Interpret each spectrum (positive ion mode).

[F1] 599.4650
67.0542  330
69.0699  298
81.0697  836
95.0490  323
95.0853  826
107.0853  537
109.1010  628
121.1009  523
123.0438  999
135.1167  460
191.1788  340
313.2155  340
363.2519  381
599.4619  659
Not annotated. Eluted at 629 s.

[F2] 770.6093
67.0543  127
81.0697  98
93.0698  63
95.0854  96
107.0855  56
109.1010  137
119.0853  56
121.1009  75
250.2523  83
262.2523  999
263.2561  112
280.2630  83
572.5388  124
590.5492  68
Ion C44H84NO9+, likely [M+H]+ of C44H83NO9; structure open. Likely class: Sphingolipids. Estimated probability 0.99. Eluted at 630 s.
Peak assignments: 67.0543 C5H7+; 81.0697 C6H9+; 93.0698 C7H9+; 95.0854 C7H11+; 107.0855 C8H11+; 109.1010 C8H13+; 119.0853 C9H11+; 250.2523 C17H32N+; 262.2523 C18H32N+; 280.2630 C18H34NO+; 572.5388 C38H70NO2+; 590.5492 C38H72NO3+

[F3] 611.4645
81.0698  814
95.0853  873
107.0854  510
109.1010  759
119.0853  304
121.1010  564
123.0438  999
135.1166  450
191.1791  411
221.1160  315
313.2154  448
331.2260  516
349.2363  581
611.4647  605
Best ion formula, uncertain: C39H63O5+. This ion alone may not settle the call. Estimated probability 0.67. Eluted at 630 s.
Peak assignments: 81.0698 C6H9+; 95.0853 C7H11+; 107.0854 C8H11+; 109.1010 C8H13+; 119.0853 C9H11+; 123.0438 C7H7O2+; 135.1166 C10H15+; 191.1791 C14H23+; 221.1160 C13H17O3+; 313.2154 C21H29O2+; 331.2260 C21H31O3+; 349.2363 C21H33O4+; 611.4647 C39H63O5+ precursor

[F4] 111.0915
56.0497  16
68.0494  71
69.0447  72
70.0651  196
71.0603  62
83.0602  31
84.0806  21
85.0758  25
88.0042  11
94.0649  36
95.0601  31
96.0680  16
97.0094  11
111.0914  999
The ion is C6H11N2+. Estimated probability 1.00. Eluted at 626 s.
Peak assignments: 56.0497 C3H6N+ (loss of C3H5N); 68.0494 C4H6N+ (loss of C2H5N); 69.0447 C3H5N2+ (loss of C3H6); 70.0651 C4H8N+ (loss of C2H3N); 71.0603 C3H7N2+ (loss of C3H4); 83.0602 C4H7N2+ (loss of C2H4); 84.0806 C5H10N+ (loss of HCN); 85.0758 C4H9N2+ (loss of C2H2); 94.0649 C6H8N+ (loss of NH3); 95.0601 C5H7N2+ (loss of CH4); 111.0914 C6H11N2+ precursor

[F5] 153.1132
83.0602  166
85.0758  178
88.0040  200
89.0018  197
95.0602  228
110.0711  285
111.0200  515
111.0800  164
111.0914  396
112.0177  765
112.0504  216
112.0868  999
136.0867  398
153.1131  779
The ion is C7H13N4+. Estimated probability 0.97. Eluted at 655 s.
Peak assignments: 83.0602 C4H7N2+ (loss of C3H6N2); 85.0758 C4H9N2+ (loss of C3H4N2); 95.0602 C5H7N2+ (loss of C2H6N2); 110.0711 C5H8N3+ (loss of C2H5N); 111.0914 C6H11N2+ (loss of CH2N2); 112.0868 C5H10N3+ (loss of C2H3N); 136.0867 C7H10N3+ (loss of NH3); 153.1131 C7H13N4+ precursor

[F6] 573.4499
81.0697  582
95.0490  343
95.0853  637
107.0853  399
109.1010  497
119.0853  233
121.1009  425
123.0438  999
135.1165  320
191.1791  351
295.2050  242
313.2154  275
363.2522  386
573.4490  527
The ion is C36H61O5+. Estimated probability 0.93. Eluted at 626 s.
Peak assignments: 81.0697 C6H9+; 95.0490 C6H7O+; 95.0853 C7H11+; 107.0853 C8H11+; 109.1010 C8H13+; 119.0853 C9H11+; 123.0438 C7H7O2+; 135.1165 C10H15+; 191.1791 C14H23+; 295.2050 C21H27O+; 313.2154 C21H29O2+; 363.2522 C22H35O4+; 573.4490 C36H61O5+ precursor

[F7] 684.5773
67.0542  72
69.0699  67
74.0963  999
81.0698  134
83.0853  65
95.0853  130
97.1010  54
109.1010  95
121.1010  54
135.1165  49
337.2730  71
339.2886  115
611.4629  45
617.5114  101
The ion is C40H78NO7+. Estimated probability 0.90. Eluted at 621 s.
Peak assignments: 67.0542 C5H7+; 69.0699 C5H9+; 81.0698 C6H9+; 83.0853 C6H11+; 95.0853 C7H11+; 97.1010 C7H13+; 109.1010 C8H13+; 135.1165 C10H15+; 337.2730 C21H37O3+; 339.2886 C21H39O3+; 617.5114 C39H69O5+ (loss of CH9NO2)

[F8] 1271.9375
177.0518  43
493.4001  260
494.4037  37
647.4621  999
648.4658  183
Unassigned. Eluted at 634 s.

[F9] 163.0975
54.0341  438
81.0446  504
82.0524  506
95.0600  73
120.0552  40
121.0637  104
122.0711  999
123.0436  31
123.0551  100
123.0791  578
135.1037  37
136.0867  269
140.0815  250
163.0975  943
The ion is C8H11N4+. Estimated probability 1.00. Eluted at 621 s.
Peak assignments: 54.0341 C3H4N+; 81.0446 C4H5N2+ (loss of C4H6N2); 95.0600 C5H7N2+ (loss of C3H4N2); 120.0552 C6H6N3+ (loss of C2H5N); 121.0637 C6H7N3+•; 122.0711 C6H8N3+ (loss of C2H3N); 123.0791 C6H9N3+•; 136.0867 C7H10N3+ (loss of HCN); 163.0975 C8H11N4+ precursor

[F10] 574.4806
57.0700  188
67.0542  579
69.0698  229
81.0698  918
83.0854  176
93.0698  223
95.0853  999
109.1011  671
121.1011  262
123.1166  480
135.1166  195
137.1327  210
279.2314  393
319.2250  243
Ion C36H64NO4+, likely [M+NH4]+ of C36H60O4; structure open. Estimated probability 0.94. Eluted at 652 s.
Peak assignments: 57.0700 C4H9+; 67.0542 C5H7+; 69.0698 C5H9+; 81.0698 C6H9+; 83.0854 C6H11+; 93.0698 C7H9+; 95.0853 C7H11+; 109.1011 C8H13+; 123.1166 C9H15+; 135.1166 C10H15+; 137.1327 C10H17+; 279.2314 C18H31O2+
Ranked candidates for C36H60O4 [M+NH4]+: CCC=CCC=CCC=CCCCCCCCC(=O)OC(C=CCC=CCCCCC)CCCCCCC(=O)O: 0.11; CCC=CCC=CCC=CCCCCCCCC(=O)OC(C=CC=CCCCCCCCC(=O)O)CCCCC (in silico): 0.04; CCC=CCC=CCC=CCCCCCCCC(=O)OC(C)CCCC=CCC=CCCCCCCCC(=O)O: 0.03; CCC=CCC=CCC=CCCCCCCCC(=O)OC(CCCCC=CCC=CCCCCC)CCC(=O)O: 0.03; other: 0.79

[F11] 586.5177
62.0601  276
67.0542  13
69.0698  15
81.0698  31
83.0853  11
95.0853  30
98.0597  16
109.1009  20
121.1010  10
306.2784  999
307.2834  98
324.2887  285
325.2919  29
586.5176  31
Ion C38H68NO3+, likely [M+H]+ of C38H67NO3; structure open. Likely class: Fatty Acyls. Estimated probability 0.92. Eluted at 650 s.
Peak assignments: 62.0601 C2H8NO+; 306.2784 C20H36NO+; 324.2887 C20H38NO2+; 586.5176 C38H68NO3+ precursor
Ranked candidates for C38H67NO3 [M+H]+: CCCCCC=CCC=CCCCCCCCC(=O)NCCOC(=O)CCCCCCCC=CCC=CCCCCC (in silico): 0.17; CCCCCC=CCC=CCCCCCCCC(=O)N(CCO)C(=O)CCCCCCCC=CCC=CCCCCC: 0.14; other: 0.69

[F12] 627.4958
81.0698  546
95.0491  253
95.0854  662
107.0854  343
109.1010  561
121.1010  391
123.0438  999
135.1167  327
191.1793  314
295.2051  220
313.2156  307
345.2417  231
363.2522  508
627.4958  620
Level 4: C40H66O5 | [M+H]+. Eluted at 654 s.
Peak assignments: 81.0698 C6H9+; 95.0491 C6H7O+; 95.0854 C7H11+; 107.0854 C8H11+; 109.1010 C8H13+; 123.0438 C7H7O2+; 135.1167 C10H15+; 191.1793 C14H23+; 295.2051 C21H27O+; 313.2156 C21H29O2+; 345.2417 C22H33O3+; 363.2522 C22H35O4+; 627.4958 C40H67O5+ precursor

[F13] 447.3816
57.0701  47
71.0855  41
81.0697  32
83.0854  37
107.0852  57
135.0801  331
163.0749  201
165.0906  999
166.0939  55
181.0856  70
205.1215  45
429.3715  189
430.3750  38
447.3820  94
The ion is C29H51O3+. Likely class: Prenol lipids. Estimated probability 1.00. Eluted at 625 s.
Peak assignments: 57.0701 C4H9+; 71.0855 C5H11+; 107.0852 C8H11+; 135.0801 C9H11O+; 163.0749 C10H11O2+; 165.0906 C10H13O2+; 181.0856 C10H13O3+; 205.1215 C13H17O2+; 429.3715 C29H49O2+ (loss of H2O); 447.3820 C29H51O3+ precursor

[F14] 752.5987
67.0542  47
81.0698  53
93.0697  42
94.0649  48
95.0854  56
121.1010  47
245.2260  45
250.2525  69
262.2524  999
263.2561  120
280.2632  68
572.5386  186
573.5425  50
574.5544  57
Best ion formula, uncertain: C44H82NO8+. Likely class: Sphingolipids. Estimated probability 0.81. Eluted at 636 s.
Peak assignments: 67.0542 C5H7+; 81.0698 C6H9+; 93.0697 C7H9+; 94.0649 C6H8N+; 95.0854 C7H11+; 245.2260 C18H29+; 250.2525 C17H32N+; 262.2524 C18H32N+; 280.2632 C18H34NO+; 572.5386 C38H70NO2+; 574.5544 C38H72NO2+

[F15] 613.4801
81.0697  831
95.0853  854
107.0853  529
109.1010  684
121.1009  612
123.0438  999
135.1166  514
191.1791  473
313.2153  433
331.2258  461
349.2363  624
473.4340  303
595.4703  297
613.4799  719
Formula only (level 4): ion C39H65O5+; adduct uncertain. Eluted at 656 s.
Peak assignments: 81.0697 C6H9+; 95.0853 C7H11+; 107.0853 C8H11+; 109.1010 C8H13+; 123.0438 C7H7O2+; 135.1166 C10H15+; 191.1791 C14H23+; 313.2153 C21H29O2+; 331.2258 C21H31O3+; 349.2363 C21H33O4+; 473.4340 C32H57O2+; 595.4703 C39H63O4+ (loss of H2O); 613.4799 C39H65O5+ precursor

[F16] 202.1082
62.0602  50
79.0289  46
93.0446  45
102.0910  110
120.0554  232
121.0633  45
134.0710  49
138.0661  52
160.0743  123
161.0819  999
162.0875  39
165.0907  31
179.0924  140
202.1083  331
The ion is C10H12N5+. Estimated probability 0.99. Eluted at 656 s.
Peak assignments: 79.0289 C4H3N2+; 93.0446 C5H5N2+; 120.0554 C6H6N3+ (loss of C4H6N2); 134.0710 C7H8N3+ (loss of C3H4N2); 160.0743 C8H8N4+•; 161.0819 C8H9N4+ (loss of C2H3N); 202.1083 C10H12N5+ precursor

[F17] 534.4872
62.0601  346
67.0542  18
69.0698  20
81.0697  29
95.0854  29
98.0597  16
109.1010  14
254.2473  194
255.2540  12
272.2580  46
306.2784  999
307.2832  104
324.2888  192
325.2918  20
Ion C34H64NO3+, likely [M+H]+ of C34H63NO3; structure open. Likely class: Fatty Acyls. Estimated probability 0.86. Eluted at 641 s.
Peak assignments: 62.0601 C2H8NO+; 254.2473 C16H32NO+; 272.2580 C16H34NO2+; 306.2784 C20H36NO+; 324.2888 C20H38NO2+
Ranked candidates for C34H63NO3 [M+H]+: CCCCCC=CCC=CCCCCCCCC(=O)NCCOC(=O)CCCCCCCCCCCCC (in silico): 0.17; CCCCCC=CCC=CCCCCCCCC(=O)OCCNC(=O)CCCCCCCCCCCCC (in silico): 0.03; other: 0.80

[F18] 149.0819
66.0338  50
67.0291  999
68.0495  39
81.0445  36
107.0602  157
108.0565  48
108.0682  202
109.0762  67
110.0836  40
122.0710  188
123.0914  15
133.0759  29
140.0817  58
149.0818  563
The ion is C7H9N4+. Estimated probability 1.00. Eluted at 654 s.
Peak assignments: 66.0338 C4H4N+ (loss of C3H5N3); 67.0291 C3H3N2+ (loss of C4H6N2); 107.0602 C6H7N2+ (loss of CH2N2); 108.0682 C6H8N2+•; 109.0762 C6H9N2+ (loss of CN2); 122.0710 C6H8N3+ (loss of HCN); 149.0818 C7H9N4+ precursor

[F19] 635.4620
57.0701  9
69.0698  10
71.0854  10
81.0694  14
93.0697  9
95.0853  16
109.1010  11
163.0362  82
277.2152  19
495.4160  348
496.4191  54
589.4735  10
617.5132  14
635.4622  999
No annotation. Eluted at 647 s.

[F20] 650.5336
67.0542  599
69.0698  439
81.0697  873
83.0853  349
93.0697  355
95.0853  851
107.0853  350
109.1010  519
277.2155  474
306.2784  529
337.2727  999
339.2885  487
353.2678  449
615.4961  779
The ion is C39H72NO6+. Likely class: Glycerolipids. Estimated probability 1.00. Eluted at 620 s.
Peak assignments: 67.0542 C5H7+; 69.0698 C5H9+; 81.0697 C6H9+; 83.0853 C6H11+; 93.0697 C7H9+; 95.0853 C7H11+; 107.0853 C8H11+; 109.1010 C8H13+; 277.2155 C18H29O2+; 306.2784 C20H36NO+; 337.2727 C21H37O3+; 339.2885 C21H39O3+; 353.2678 C21H37O4+; 615.4961 C39H67O5+ (loss of H2O + NH3)

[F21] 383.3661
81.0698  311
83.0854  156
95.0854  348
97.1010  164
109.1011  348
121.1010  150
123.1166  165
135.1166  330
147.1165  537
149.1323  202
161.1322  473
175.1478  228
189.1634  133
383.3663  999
The ion is C28H47+. Likely class: Steroids and steroid derivatives. Estimated probability 1.00. Eluted at 648 s.
Peak assignments: 81.0698 C6H9+; 83.0854 C6H11+; 95.0854 C7H11+; 97.1010 C7H13+; 109.1011 C8H13+; 123.1166 C9H15+; 135.1166 C10H15+; 149.1323 C11H17+; 161.1322 C12H17+; 175.1478 C13H19+; 189.1634 C14H21+; 383.3663 C28H47+ precursor

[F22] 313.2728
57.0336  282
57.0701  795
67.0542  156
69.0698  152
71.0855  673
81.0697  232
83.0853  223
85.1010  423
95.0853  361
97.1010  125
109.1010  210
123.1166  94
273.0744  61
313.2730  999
The ion is C19H37O3+. Likely class: Glycerolipids. Estimated probability 1.00. Eluted at 628 s.
Peak assignments: 57.0336 C3H5O+; 57.0701 C4H9+; 67.0542 C5H7+; 69.0698 C5H9+; 71.0855 C5H11+; 81.0697 C6H9+; 83.0853 C6H11+; 85.1010 C6H13+; 95.0853 C7H11+; 97.1010 C7H13+; 109.1010 C8H13+; 123.1166 C9H15+; 313.2730 C19H37O3+ precursor

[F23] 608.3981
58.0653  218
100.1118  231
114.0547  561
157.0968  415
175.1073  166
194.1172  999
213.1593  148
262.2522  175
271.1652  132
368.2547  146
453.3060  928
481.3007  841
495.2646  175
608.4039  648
Ion C31H54N5O7+, likely [M+H]+ of C31H53N5O7; structure open. Likely class: Peptidomimetics. Estimated probability 0.96. Eluted at 637 s.
Peak assignments: 58.0653 C3H8N+; 100.1118 C6H14N+; 114.0547 C5H8NO2+; 157.0968 C7H13N2O2+; 175.1073 C7H15N2O3+; 194.1172 C11H16NO2+; 213.1593 C11H21N2O2+; 262.2522 C18H32N+; 271.1652 C13H23N2O4+; 453.3060 C23H41N4O5+; 481.3007 C24H41N4O6+; 608.4039 C31H54N5O7+ precursor
Ranked candidates for C31H53N5O7 [M+H]+: CCC(C)C1NC(=O)C2CCCN2C(=O)C(C(C)CC)OC(=O)CCNC(=O)C(C)N(C)C(=O)C(C(C)CC)N(C)C1=O: 0.07; CCC(C)C1N=C(O)C2CCCN2C(=O)C(CC(C)C)OC(=O)CCN=C(O)C(C)N(C)C(=O)C(C(C)CC)N(C)C1=O: 0.06; other: 0.87

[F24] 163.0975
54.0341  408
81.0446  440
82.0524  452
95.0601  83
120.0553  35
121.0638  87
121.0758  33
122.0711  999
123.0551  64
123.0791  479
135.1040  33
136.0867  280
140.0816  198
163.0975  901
The ion is C8H11N4+. Estimated probability 1.00. Eluted at 643 s.
Peak assignments: 54.0341 C3H4N+; 81.0446 C4H5N2+ (loss of C4H6N2); 95.0601 C5H7N2+ (loss of C3H4N2); 122.0711 C6H8N3+ (loss of C2H3N); 123.0791 C6H9N3+•; 136.0867 C7H10N3+ (loss of HCN); 163.0975 C8H11N4+ precursor

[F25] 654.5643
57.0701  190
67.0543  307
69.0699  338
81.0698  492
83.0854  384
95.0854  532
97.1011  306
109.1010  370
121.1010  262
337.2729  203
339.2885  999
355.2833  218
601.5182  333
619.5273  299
The ion is C39H76NO6+. Estimated probability 0.96. Eluted at 657 s.
Peak assignments: 57.0701 C4H9+; 67.0543 C5H7+; 69.0699 C5H9+; 81.0698 C6H9+; 83.0854 C6H11+; 95.0854 C7H11+; 97.1011 C7H13+; 109.1010 C8H13+; 337.2729 C21H37O3+; 339.2885 C21H39O3+; 355.2833 C21H39O4+; 601.5182 C39H69O4+ (loss of 2 H2O + NH3); 619.5273 C39H71O5+ (loss of H2O + NH3)

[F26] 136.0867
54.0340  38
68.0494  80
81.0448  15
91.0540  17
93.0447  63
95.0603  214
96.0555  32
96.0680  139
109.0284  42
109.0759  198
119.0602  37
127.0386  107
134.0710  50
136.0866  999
The ion is C7H10N3+. Estimated probability 1.00. Eluted at 621 s.
Peak assignments: 54.0340 C3H4N+ (loss of C4H6N2); 68.0494 C4H6N+ (loss of C3H4N2); 81.0448 C4H5N2+ (loss of C3H5N); 93.0447 C5H5N2+ (loss of C2H5N); 95.0603 C5H7N2+ (loss of C2H3N); 96.0555 C4H6N3+ (loss of C3H4); 109.0759 C6H9N2+ (loss of HCN); 119.0602 C7H7N2+ (loss of NH3); 136.0866 C7H10N3+ precursor

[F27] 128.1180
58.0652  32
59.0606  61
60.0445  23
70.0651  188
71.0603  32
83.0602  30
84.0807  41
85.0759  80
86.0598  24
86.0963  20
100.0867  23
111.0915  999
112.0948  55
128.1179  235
The ion is C6H14N3+. Estimated probability 1.00. Eluted at 650 s.
Peak assignments: 59.0606 C2H7N2+ (loss of C4H7N); 70.0651 C4H8N+ (loss of C2H6N2); 84.0807 C5H10N+ (loss of CH4N2); 85.0759 C4H9N2+ (loss of C2H5N); 111.0915 C6H11N2+ (loss of NH3); 128.1179 C6H14N3+ precursor
Ranked candidates for C6H13N3 [M+H]+: 2-(2-methyl-4,5-dihydroimidazol-1-yl)ethanamine, CC1=NCCN1CCN: 0.10; other: 0.90

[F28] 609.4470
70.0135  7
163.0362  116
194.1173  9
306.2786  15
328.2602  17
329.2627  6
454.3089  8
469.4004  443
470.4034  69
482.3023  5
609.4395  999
Unassigned. Eluted at 647 s.

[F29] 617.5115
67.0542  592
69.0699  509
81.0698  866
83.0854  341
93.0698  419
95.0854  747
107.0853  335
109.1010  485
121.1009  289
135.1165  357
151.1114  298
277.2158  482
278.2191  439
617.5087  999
Level 3: related to DG 36:2, with -H4 (-4.0313 Da). Ion C39H69O5+, neutral C39H68O5. The scaffold is a hypothesis. Eluted at 622 s.
Peak assignments: 67.0542 C5H7+; 69.0699 C5H9+; 81.0698 C6H9+; 83.0854 C6H11+; 93.0698 C7H9+; 95.0854 C7H11+; 107.0853 C8H11+; 109.1010 C8H13+; 135.1165 C10H15+; 617.5087 C39H69O5+ precursor

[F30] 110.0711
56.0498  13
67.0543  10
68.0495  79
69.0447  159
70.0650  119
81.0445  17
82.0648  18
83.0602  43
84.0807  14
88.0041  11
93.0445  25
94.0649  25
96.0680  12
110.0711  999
The ion is C5H8N3+. Estimated probability 1.00. Eluted at 641 s.
Peak assignments: 56.0498 C3H6N+ (loss of C2H2N2); 68.0495 C4H6N+ (loss of CH2N2); 69.0447 C3H5N2+ (loss of C2H3N); 70.0650 C4H8N+ (loss of CN2); 81.0445 C4H5N2+ (loss of CH3N); 83.0602 C4H7N2+ (loss of HCN); 93.0445 C5H5N2+ (loss of NH3); 110.0711 C5H8N3+ precursor

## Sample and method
Sample origin: Alternaria
Acquired on: Q Exactive
Material: fungal culture extract
Extract: ethyl acetate
Method: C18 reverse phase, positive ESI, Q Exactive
Time: 3 weeks
Project: Chemical and Genetic Fungal Diversity
